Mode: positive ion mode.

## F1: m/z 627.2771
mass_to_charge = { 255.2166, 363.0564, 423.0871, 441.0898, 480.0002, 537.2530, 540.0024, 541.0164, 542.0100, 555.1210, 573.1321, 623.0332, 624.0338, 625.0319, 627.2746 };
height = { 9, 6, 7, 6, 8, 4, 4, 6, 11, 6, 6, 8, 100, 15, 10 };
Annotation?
Unassigned. Retention time: 274 s.

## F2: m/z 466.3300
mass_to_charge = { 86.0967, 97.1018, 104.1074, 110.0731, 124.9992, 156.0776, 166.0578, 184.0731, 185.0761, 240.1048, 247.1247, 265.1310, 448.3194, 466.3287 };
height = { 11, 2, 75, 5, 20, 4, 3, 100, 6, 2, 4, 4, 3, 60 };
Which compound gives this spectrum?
Likely formula C23H48NO6P ([M+H]+, ion C23H49NO6P+). Likely class: Glycerophospholipids. (p = 0.95). Retention time: 397 s.

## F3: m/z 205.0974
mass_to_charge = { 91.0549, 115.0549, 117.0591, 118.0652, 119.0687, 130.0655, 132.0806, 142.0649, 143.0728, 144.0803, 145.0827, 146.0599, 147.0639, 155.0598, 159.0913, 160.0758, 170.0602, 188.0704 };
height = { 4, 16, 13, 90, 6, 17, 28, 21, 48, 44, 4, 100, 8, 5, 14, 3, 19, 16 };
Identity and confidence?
Assigned ions: 146.0599 C9H8NO+, 144.0803 C10H10N+, 118.0652 C8H8N+. Putatively Tryptophan (C11H12N2O2, [M+H]+): NC(Cc1c[nH]c2ccccc12)C(=O)O. Class: Organoheterocyclic compounds > Indoles and derivatives. Retention time: 54 s.

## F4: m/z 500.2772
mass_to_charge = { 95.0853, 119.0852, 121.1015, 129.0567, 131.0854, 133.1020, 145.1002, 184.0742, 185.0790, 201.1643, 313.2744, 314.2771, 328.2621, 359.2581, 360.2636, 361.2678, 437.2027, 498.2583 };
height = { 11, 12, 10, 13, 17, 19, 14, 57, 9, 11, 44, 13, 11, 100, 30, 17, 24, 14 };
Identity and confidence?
Fragments: 359.2581 C23H35O3+, 313.2744 C19H37O3+, 133.1020 C10H13+, 131.0854 C10H11+. The ion is C25H43NO7P+. Likely class: Glycerophospholipids. (p = 0.95). Retention time: 419 s.

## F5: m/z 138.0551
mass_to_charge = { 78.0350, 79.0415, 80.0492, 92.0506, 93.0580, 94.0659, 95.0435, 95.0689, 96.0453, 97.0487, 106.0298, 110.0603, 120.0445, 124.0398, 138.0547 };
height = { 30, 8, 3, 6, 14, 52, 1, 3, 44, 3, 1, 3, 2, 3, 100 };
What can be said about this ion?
Main product ions: 124.0398 C6H6NO2+, 96.0453 C5H6NO+, 94.0659 C6H8N+, 92.0506 C6H6N+, 80.0492 C5H6N+, 78.0350 C5H4N+. The ion is C7H8NO2+. Likely class: Pyridines and derivatives. (p = 1.00). Retention time: 17 s.

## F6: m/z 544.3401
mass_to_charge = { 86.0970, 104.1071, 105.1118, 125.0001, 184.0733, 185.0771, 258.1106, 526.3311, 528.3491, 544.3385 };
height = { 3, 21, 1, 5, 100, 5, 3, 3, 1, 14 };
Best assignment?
Main product ions: 125.0001 C2H6O4P+, 104.1071 C5H14NO+. Lipid: LPC 20:4 (C28H50NO7P, [M+H]+). The chain is known only by its carbons and double bonds. Retention time: 411 s.

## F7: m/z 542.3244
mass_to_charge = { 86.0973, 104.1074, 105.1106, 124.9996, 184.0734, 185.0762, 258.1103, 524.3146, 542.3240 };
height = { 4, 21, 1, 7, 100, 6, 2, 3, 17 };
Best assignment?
Main product ions: 124.9996 C2H6O4P+, 104.1074 C5H14NO+, 86.0973 C5H12N+. LPC 20:5, C28H48NO7P, [M+H]+; lysophosphatidylcholine by its class-specific fragments. The chain is known only by its carbons and double bonds. Retention time: 393 s.

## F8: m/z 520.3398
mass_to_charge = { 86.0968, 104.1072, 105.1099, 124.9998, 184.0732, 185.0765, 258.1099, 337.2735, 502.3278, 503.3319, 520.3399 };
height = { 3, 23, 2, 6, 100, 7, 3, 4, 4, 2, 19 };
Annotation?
Fragment formulas: 124.9998 C2H6O4P+, 104.1072 C5H14NO+. lysophosphatidylcholine; LPC 18:2; C26H50NO7P; [M+H]+. Retention time: 410 s.

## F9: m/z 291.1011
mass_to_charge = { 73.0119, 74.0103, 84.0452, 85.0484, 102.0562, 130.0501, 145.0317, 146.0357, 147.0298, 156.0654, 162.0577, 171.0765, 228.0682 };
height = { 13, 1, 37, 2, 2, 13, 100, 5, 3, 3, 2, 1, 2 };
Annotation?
Fragments: 145.0317 C6H9O2S+, 130.0501 C5H8NO3+, 84.0452 C4H6NO+. Glutamyl-S-allylcysteine, C11H18N2O5S, [M+H]+, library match (level 2). SMILES C=CCSCC(NC(=O)CCC(N)C(=O)O)C(=O)O. Class: Organic acids and derivatives > Carboxylic acids and derivatives. Retention time: 46 s.

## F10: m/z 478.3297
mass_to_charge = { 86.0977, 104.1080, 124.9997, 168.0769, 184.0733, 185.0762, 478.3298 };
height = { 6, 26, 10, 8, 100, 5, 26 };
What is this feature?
Assigned ions: 124.9997 C2H6O4P+, 104.1080 C5H14NO+. The ion is C24H49NO6P+. Likely class: Glycerophospholipids. (p = 1.00). Retention time: 398 s.

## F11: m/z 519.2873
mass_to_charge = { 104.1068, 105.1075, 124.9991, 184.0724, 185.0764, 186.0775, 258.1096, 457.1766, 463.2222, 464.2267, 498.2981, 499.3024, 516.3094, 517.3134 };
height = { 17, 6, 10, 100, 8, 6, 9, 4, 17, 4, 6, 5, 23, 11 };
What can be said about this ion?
No annotation. Retention time: 375 s.

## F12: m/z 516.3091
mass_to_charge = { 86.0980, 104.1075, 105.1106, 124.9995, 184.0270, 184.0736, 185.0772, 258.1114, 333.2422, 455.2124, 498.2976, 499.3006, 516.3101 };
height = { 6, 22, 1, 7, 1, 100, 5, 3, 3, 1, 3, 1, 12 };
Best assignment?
Fragment formulas: 124.9995 C2H6O4P+, 104.1075 C5H14NO+. Lipid: LPC 18:4 (C26H46NO7P, [M+H]+). The chain is known only by its carbons and double bonds. Retention time: 377 s.

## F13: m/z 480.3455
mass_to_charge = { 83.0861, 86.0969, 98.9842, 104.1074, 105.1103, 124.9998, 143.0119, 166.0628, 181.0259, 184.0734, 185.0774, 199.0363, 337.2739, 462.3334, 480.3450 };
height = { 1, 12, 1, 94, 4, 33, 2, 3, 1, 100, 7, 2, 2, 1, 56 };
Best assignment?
Assigned ions: 124.9998 C2H6O4P+, 104.1074 C5H14NO+, 86.0969 C5H12N+. The ion is C24H51NO6P+. Likely class: Glycerophospholipids. (p = 1.00). Retention time: 416 s.

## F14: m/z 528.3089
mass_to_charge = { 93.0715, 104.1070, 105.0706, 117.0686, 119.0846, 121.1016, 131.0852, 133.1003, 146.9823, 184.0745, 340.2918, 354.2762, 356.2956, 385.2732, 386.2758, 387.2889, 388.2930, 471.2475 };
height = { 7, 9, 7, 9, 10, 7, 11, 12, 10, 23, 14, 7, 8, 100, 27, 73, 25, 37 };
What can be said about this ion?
Fragments: 387.2889 C25H39O3+, 356.2956 C24H38NO+, 131.0852 C10H11+, 121.1016 C9H13+, 105.0706 C8H9+, 104.1070 C5H14NO+. The ion is C27H47NO7P+. Likely class: Glycerophospholipids. (p = 0.97). Retention time: 413 s.

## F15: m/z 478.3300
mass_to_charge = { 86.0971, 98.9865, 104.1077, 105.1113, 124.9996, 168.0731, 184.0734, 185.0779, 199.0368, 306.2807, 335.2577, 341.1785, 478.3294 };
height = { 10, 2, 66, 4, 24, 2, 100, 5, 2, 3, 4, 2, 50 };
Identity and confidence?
Assigned ions: 124.9996 C2H6O4P+, 104.1077 C5H14NO+. The ion is C24H49NO6P+. Likely class: Glycerophospholipids. (p = 1.00). Retention time: 391 s.

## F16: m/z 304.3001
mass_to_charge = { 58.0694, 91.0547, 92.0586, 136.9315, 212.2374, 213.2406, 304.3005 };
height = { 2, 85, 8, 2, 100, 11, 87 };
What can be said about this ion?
The ion is C21H38N+. Likely class: Benzene and substituted derivatives. (p = 1.00). Retention time: 416 s.

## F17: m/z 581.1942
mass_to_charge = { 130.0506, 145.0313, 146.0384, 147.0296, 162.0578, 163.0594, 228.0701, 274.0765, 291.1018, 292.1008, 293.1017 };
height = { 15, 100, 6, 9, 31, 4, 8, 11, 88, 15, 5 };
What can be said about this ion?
Main product ions: 292.1008 C15H18NO3S+, 162.0578 C6H12NO2S+, 145.0313 C6H9O2S+. The ion is C22H37N4O10S2+. Likely class: Carboxylic acids and derivatives. (p = 0.95). Retention time: 49 s.

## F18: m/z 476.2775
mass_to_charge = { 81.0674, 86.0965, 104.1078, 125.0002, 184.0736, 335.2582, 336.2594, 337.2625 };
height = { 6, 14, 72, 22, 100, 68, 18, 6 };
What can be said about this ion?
Fragments: 335.2582 C21H35O3+, 125.0002 C2H6O4P+, 104.1078 C5H14NO+, 86.0965 C5H12N+. The ion is C23H43NO7P+. Likely class: Glycerophospholipids. (p = 0.93). Retention time: 384 s.

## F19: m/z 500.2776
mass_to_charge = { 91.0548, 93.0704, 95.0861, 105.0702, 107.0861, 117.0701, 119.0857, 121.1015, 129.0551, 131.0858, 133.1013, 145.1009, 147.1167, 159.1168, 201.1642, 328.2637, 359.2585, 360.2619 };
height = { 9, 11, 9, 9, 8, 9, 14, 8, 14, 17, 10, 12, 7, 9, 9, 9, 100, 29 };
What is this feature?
Peaks explained: 359.2585 C23H35O3+, 131.0858 C10H11+. Level 3: LPE 20:5 | C25H42NO7P | [M+H]+. Retention time: 385 s.

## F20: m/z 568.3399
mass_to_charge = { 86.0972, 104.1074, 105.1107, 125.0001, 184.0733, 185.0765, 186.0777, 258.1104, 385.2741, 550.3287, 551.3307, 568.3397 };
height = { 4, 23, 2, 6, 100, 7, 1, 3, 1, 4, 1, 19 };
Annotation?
Main product ions: 125.0001 C2H6O4P+, 104.1074 C5H14NO+. Lipid: LPC 22:6 (C30H50NO7P, [M+H]+). The chain is known only by its carbons and double bonds. Retention time: 411 s.

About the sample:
Source given for the study: food metagenome
Mass spectrometer: maXis
Setting: solid material, frozen
Method: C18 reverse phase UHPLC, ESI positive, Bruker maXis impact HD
Material: Lobster_cooked_NS_as_to_cooking_method
Extract: ethanol-water (19:1)
Data set: GFOP - Food - Beverage - Data set 1
